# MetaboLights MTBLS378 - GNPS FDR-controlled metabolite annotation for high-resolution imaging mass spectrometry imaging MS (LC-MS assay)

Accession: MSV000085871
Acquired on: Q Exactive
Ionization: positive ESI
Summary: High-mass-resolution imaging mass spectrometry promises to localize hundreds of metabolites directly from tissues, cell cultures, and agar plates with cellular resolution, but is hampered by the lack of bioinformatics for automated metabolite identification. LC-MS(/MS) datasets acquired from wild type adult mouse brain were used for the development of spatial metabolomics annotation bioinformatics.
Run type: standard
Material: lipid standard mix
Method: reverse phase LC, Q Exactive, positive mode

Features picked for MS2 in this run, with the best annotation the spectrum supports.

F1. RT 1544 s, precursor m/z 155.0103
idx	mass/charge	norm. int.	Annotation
1	57.034	61	C3H5O+
2	67.055	66
3	69.070	43
4	71.050	58
5	98.985	999	H4O4P+
6	109.102	83
7	111.093	47
8	128.951	44
9	137.097	64
10	137.108	91
11	155.011	264	C3H8O5P+ (precursor)
The ion is C3H8O5P+. Possibly formed in the source.

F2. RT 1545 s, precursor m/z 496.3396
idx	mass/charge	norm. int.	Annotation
1	71.020	112
2	89.061	53
3	104.107	703	C5H14NO+
4	133.086	99
5	177.112	40
6	184.073	776
7	283.175	256
8	440.206	31
9	478.330	144	C24H49NO6P+
10	496.339	999	C24H51NO7P+ (precursor)
lysophosphatidylcholine; LPC 16:0; C24H50NO7P; [M+H]+.

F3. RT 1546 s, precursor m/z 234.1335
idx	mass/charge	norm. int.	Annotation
1	135.091	21
2	155.071	24
3	173.082	144	C8H13O4+
4	173.950	21
5	217.107	999	C10H17O5+
6	217.128	44
Lactone G (AA-DEG), O=C1CCCCC(=O)OCCOCCO1 or a close isomer (C10H16O5, [M+NH4]+).
Ranked candidates for C10H16O5 [M+NH4]+: Lactone G (AA-DEG), O=C1CCCCC(=O)OCCOCCO1: 0.46; something else: 0.54

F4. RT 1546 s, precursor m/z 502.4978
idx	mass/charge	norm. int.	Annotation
1	92.077	22
2	157.100	21
3	264.269	411	C18H34N+
4	280.267	33
5	353.417	24
6	502.499	999	C34H64NO+ (precursor)
The ion is C34H64NO+.

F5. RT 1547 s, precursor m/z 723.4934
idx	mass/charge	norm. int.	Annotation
1	71.049	32
2	120.966	169
3	184.073	23
4	441.238	21
5	603.535	436	C37H72NaO4+
6	625.517	999	C39H70NaO4+
7	723.494	382	C39H73NaO8P+ (precursor)
Ion C39H73NaO8P+, likely [M+Na]+ of C39H73O8P; structure open. Likely class: Glycerophospholipids.

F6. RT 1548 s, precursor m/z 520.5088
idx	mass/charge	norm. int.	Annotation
1	95.086	12
2	121.102	14
3	127.844	13
4	135.117	17
5	177.055	89
6	195.066	12
7	233.118	21
8	264.269	143	C18H34N+
9	280.264	98	C18H34NO+
10	282.280	28	C18H36NO+
11	502.499	494	C34H64NO+
12	520.509	999	C34H66NO2+ (precursor)
The ion is C34H66NO2+.

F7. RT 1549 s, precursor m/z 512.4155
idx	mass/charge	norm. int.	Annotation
1	89.060	383	C4H9O2+
2	133.086	537	C6H13O3+
3	177.112	234	C8H17O4+
4	221.139	53	C10H21O5+
5	238.084	35
6	239.150	43	C10H23O6+
7	269.008	33
8	277.141	35
9	281.173	38
10	283.177	44	C12H27O7+
11	327.202	999	C14H31O8+
Ion C26H58NO8+, likely [M+NH4]+ of C26H54O8; structure open. Likely class: Organooxygen compounds.
Ranked candidates for C26H54O8 [M+NH4]+: Dodecylheptaglycol, CCCCCCCCCCCCOCCOCCOCCOCCOCCOCCOCCO: 0.18; CCCCCCCCCCC(C)OCCOCCOCCOCCOCCOCCOCCO (in silico): 0.07; CCCCCCCC(CCCC)OCCOCCOCCOCCOCCOCCOCCO: 0.06; something else: 0.69

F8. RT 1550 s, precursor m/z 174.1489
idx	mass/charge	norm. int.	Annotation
1	70.049	22
2	72.045	37
3	72.082	206	C4H10N+
4	74.061	26
5	90.078	23
6	98.097	48	C6H12N+
7	102.092	22
8	114.092	999	C6H12NO+
9	132.102	220	C6H14NO2+
10	139.076	53
11	147.174	24
12	156.139	39
13	157.087	24
14	174.149	107	C9H20NO2+ (precursor)
Ion C9H20NO2+, likely [M+H]+ of C9H19NO2; structure open.
Ranked candidates for C9H19NO2 [M+H]+: CC(=O)CC(C)NC(C)(C)CO (in silico): 0.14; something else: 0.86

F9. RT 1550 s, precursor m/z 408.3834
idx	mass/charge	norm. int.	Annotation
1	71.020	436
2	168.139	156	C10H18NO+
3	195.123	122
4	261.261	34
5	264.269	127	C18H34N+
6	320.259	37
7	381.058	33
8	390.373	750	C26H48NO+
9	408.384	999	C26H50NO2+ (precursor)
The ion is C26H50NO2+.

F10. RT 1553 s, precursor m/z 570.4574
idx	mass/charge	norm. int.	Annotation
1	67.072	42
2	89.060	486	C4H9O2+
3	133.086	700	C6H13O3+
4	177.112	477	C8H17O4+
5	184.074	101
6	371.228	999	C16H35O9+
7	403.456	47
8	570.458	58	C29H64NO9+ (precursor)
Ion C29H64NO9+, likely [M+NH4]+ of C29H60O9; structure open.
Ranked candidates for C29H60O9 [M+NH4]+: CCCCCCCCCCCC(C)OCCOCCOCCOCCOCCOCCOCCOCCO: 0.23; CCCCCCCCCCCCCOCCOCCOCCOCCOCCOCCOCCOCCO: 0.06; CCCCCCC(CCCCCC)OCCOCCOCCOCCOCCOCCOCCOCCO (in silico): 0.03; something else: 0.68

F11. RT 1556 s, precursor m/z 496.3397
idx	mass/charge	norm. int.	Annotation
1	71.009	104
2	89.060	36
3	104.108	707	C5H14NO+
4	133.086	80
5	177.112	36
6	184.074	799
7	283.175	252
8	478.331	146	C24H49NO6P+
9	496.340	999	C24H51NO7P+ (precursor)
lysophosphatidylcholine; LPC 16:0; C24H50NO7P; [M+H]+. Branching and the place of the chain on the backbone are not determined.

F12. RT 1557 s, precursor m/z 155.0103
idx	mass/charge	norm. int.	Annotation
1	57.034	65	C3H5O+
2	67.055	53
3	81.071	69
4	90.065	43
5	98.985	999	H4O4P+
6	109.065	44
7	109.102	191
8	114.092	52
9	128.951	44
10	137.097	65
11	137.108	238
12	155.011	255	C3H8O5P+ (precursor)
The ion is C3H8O5P+. Possibly formed in the source.

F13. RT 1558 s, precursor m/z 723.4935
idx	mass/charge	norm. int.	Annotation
1	71.044	31
2	120.966	172
3	184.074	26
4	441.239	24
5	603.535	441	C37H72NaO4+
6	625.517	999	C39H70NaO4+
7	723.494	368	C39H73NaO8P+ (precursor)
Ion C39H73NaO8P+, likely [M+Na]+ of C39H73O8P; structure open. Likely class: Glycerophospholipids.

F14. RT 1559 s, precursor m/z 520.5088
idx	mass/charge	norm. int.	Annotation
1	177.055	98
2	195.065	21
3	233.118	22
4	264.269	148	C18H34N+
5	280.263	81	C18H34NO+
6	282.279	24	C18H36NO+
7	502.499	517	C34H64NO+
8	520.509	999	C34H66NO2+ (precursor)
The ion is C34H66NO2+.

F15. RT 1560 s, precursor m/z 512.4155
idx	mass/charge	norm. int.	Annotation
1	76.917	29
2	89.060	283	C4H9O2+
3	133.086	489	C6H13O3+
4	177.113	203	C8H17O4+
5	221.139	32
6	259.812	38
7	261.078	29
8	283.177	39
9	309.877	31
10	327.201	999	C14H31O8+
11	348.698	32
12	388.783	29
13	443.515	33
14	499.092	31
Ion C26H58NO8+, likely [M+NH4]+ of C26H54O8; structure open. Likely class: Organooxygen compounds.
Ranked candidates for C26H54O8 [M+NH4]+: Dodecylheptaglycol, CCCCCCCCCCCCOCCOCCOCCOCCOCCOCCOCCO: 0.18; CCCCCCCCCCC(C)OCCOCCOCCOCCOCCOCCOCCO (in silico): 0.07; CCCCCCCC(CCCC)OCCOCCOCCOCCOCCOCCOCCO: 0.06; something else: 0.69

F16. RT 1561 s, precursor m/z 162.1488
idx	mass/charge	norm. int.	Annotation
1	58.066	67	C3H8N+
2	73.092	39
3	73.095	40
4	76.077	33	C3H10NO+
5	78.019	75
6	83.087	31	C6H11+
7	86.097	48	C5H12N+
8	102.092	66	C5H12NO+
9	126.128	135	C8H16N+
10	127.112	43	C8H15O+
11	144.138	758	C8H18NO+
12	162.149	999	C8H20NO2+ (precursor)
The ion is C8H20NO2+.

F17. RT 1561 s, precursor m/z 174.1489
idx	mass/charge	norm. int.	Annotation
1	53.901	26
2	70.066	22
3	72.045	42	C3H6NO+
4	72.082	238	C4H10N+
5	98.097	22
6	114.092	999	C6H12NO+
7	116.108	27
8	132.103	142	C6H14NO2+
9	139.076	43
10	142.951	24
11	156.138	31
12	157.086	24
13	174.149	113	C9H20NO2+ (precursor)
Ion C9H20NO2+, likely [M+H]+ of C9H19NO2; structure open.
Ranked candidates for C9H19NO2 [M+H]+: CC(=O)CC(C)NC(C)(C)CO (in silico): 0.14; something else: 0.86

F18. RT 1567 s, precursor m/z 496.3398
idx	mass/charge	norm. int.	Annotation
1	71.002	106
2	89.060	52
3	104.107	744	C5H14NO+
4	133.086	84
5	177.113	52
6	184.073	788
7	283.176	267
8	283.206	17
9	478.329	165	C24H49NO6P+
10	496.340	999	C24H51NO7P+ (precursor)
[M+H]+ of LPC 16:0, C24H50NO7P (rule-based lipid annotation).

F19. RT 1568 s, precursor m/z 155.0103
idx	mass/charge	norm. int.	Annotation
1	57.034	66	C3H5O+
2	67.055	77
3	81.070	61
4	89.859	45
5	95.086	124
6	98.985	999	H4O4P+
7	109.102	198
8	113.071	55
9	128.951	62
10	133.048	58
11	137.097	58
12	137.107	122
13	146.974	54
14	155.011	322	C3H8O5P+ (precursor)
The ion is C3H8O5P+. Possibly formed in the source.

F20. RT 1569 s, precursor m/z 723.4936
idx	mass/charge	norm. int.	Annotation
1	71.037	24
2	120.967	178
3	184.074	24
4	441.239	23
5	603.535	458	C37H72NaO4+
6	625.517	999	C39H70NaO4+
7	723.494	375	C39H73NaO8P+ (precursor)
Ion C39H73NaO8P+, likely [M+Na]+ of C39H73O8P; structure open. Likely class: Glycerophospholipids.

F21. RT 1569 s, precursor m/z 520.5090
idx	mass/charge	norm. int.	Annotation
1	57.071	13
2	121.102	17
3	177.055	78
4	195.066	14
5	233.118	23
6	264.269	154	C18H34N+
7	280.264	101	C18H34NO+
8	282.280	38	C18H36NO+
9	502.499	528	C34H64NO+
10	520.509	999	C34H66NO2+ (precursor)
The ion is C34H66NO2+.

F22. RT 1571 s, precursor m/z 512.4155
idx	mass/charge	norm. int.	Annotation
1	89.061	228	C4H9O2+
2	133.086	600	C6H13O3+
3	177.112	243	C8H17O4+
4	193.205	32
5	221.140	46	C10H21O5+
6	250.314	38
7	272.746	29
8	283.175	39
9	295.727	29
10	313.213	47
11	327.202	999	C14H31O8+
12	388.733	32
Ion C26H58NO8+, likely [M+NH4]+ of C26H54O8; structure open. Likely class: Organooxygen compounds.
Ranked candidates for C26H54O8 [M+NH4]+: Dodecylheptaglycol, CCCCCCCCCCCCOCCOCCOCCOCCOCCOCCOCCO: 0.18; CCCCCCCCCCC(C)OCCOCCOCCOCCOCCOCCOCCO (in silico): 0.07; CCCCCCCC(CCCC)OCCOCCOCCOCCOCCOCCOCCO: 0.06; something else: 0.69

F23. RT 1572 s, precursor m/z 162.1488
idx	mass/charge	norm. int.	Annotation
1	57.013	37
2	58.066	81	C3H8N+
3	69.071	48	C5H9+
4	73.093	48
5	76.076	72	C3H10NO+
6	78.019	85
7	86.097	64	C5H12N+
8	102.092	149	C5H12NO+
9	126.128	141	C8H16N+
10	127.112	52	C8H15O+
11	144.102	41
12	144.138	741	C8H18NO+
13	162.149	999	C8H20NO2+ (precursor)
The ion is C8H20NO2+.

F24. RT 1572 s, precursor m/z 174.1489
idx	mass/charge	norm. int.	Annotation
1	72.045	50	C3H6NO+
2	72.081	246	C4H10N+
3	85.066	48	C5H9O+
4	98.097	51	C6H12N+
5	114.092	999	C6H12NO+
6	116.107	89	C6H14NO+
7	132.102	166	C6H14NO2+
8	156.138	41	C9H18NO+
9	174.149	170	C9H20NO2+ (precursor)
Ion C9H20NO2+, likely [M+H]+ of C9H19NO2; structure open.
Ranked candidates for C9H19NO2 [M+H]+: CC(=O)CC(C)NC(C)(C)CO (in silico): 0.14; something else: 0.86

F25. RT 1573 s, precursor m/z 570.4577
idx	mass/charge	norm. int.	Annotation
1	89.061	512	C4H9O2+
2	133.086	748	C6H13O3+
3	177.112	380	C8H17O4+
4	184.075	53
5	191.132	45
6	221.138	77	C10H21O5+
7	239.152	45
8	283.177	55
9	341.822	49
10	371.228	999	C16H35O9+
11	371.270	64
12	467.375	47	C28H51O5+
13	485.819	54
14	570.459	83	C29H64NO9+ (precursor)
Ion C29H64NO9+, likely [M+NH4]+ of C29H60O9; structure open.
Ranked candidates for C29H60O9 [M+NH4]+: CCCCCCCCCCCC(C)OCCOCCOCCOCCOCCOCCOCCOCCO: 0.23; CCCCCCCCCCCCCOCCOCCOCCOCCOCCOCCOCCOCCO: 0.06; CCCCCCC(CCCCCC)OCCOCCOCCOCCOCCOCCOCCOCCO (in silico): 0.03; something else: 0.68

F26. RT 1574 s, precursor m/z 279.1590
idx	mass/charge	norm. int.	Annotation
1	57.071	117	C4H9+
2	102.937	27
3	149.024	999	C8H5O3+
4	151.011	26
5	206.979	30
6	262.271	34
Ion C16H23O4+, likely [M+H]+ of C16H22O4; structure open.
Ranked candidates for C16H22O4 [M+H]+: Dibutyl phthalate, CCCCOC(=O)c1ccccc1C(=O)OCCCC: 0.30; Diisobutyl phthalate, CC(C)COC(=O)c1ccccc1C(=O)OCC(C)C: 0.13; MEHP, CCCCC(CC)COC(=O)c1ccccc1C(=O)O: 0.05; something else: 0.52

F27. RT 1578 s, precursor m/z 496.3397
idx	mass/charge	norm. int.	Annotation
1	71.010	122
2	89.060	63
3	104.107	719	C5H14NO+
4	133.086	98
5	177.113	45
6	184.074	790
7	283.175	270
8	478.330	148	C24H49NO6P+
9	496.340	999	C24H51NO7P+ (precursor)
[M+H]+ of LPC 16:0, C24H50NO7P (rule-based lipid annotation). Branching and the place of the chain on the backbone are not determined.

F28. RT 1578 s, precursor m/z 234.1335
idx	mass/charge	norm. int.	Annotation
1	71.033	117
2	71.037	190
3	111.045	28
4	118.928	22
5	155.070	27
6	173.081	173	C8H13O4+
7	208.869	30
8	212.019	24
9	217.107	999	C10H17O5+
10	217.127	33
11	222.229	23
Lactone G (AA-DEG), O=C1CCCCC(=O)OCCOCCO1 or a close isomer (C10H16O5, [M+NH4]+).
Ranked candidates for C10H16O5 [M+NH4]+: Lactone G (AA-DEG), O=C1CCCCC(=O)OCCOCCO1: 0.44; something else: 0.56

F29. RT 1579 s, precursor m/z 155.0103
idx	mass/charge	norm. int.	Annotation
1	75.994	47
2	81.071	42
3	95.086	61
4	98.985	999	H4O4P+
5	109.065	49
6	109.102	109
7	110.053	41
8	111.093	57
9	137.108	98
10	149.876	46
11	155.011	263	C3H8O5P+ (precursor)
The ion is C3H8O5P+. Possibly formed in the source.

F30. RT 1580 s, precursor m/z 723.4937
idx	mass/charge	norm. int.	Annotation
1	71.045	36
2	120.966	173
3	441.239	27
4	603.535	435	C37H72NaO4+
5	625.517	999	C39H70NaO4+
6	723.494	402	C39H73NaO8P+ (precursor)
Ion C39H73NaO8P+, likely [M+Na]+ of C39H73O8P; structure open. Likely class: Glycerophospholipids.
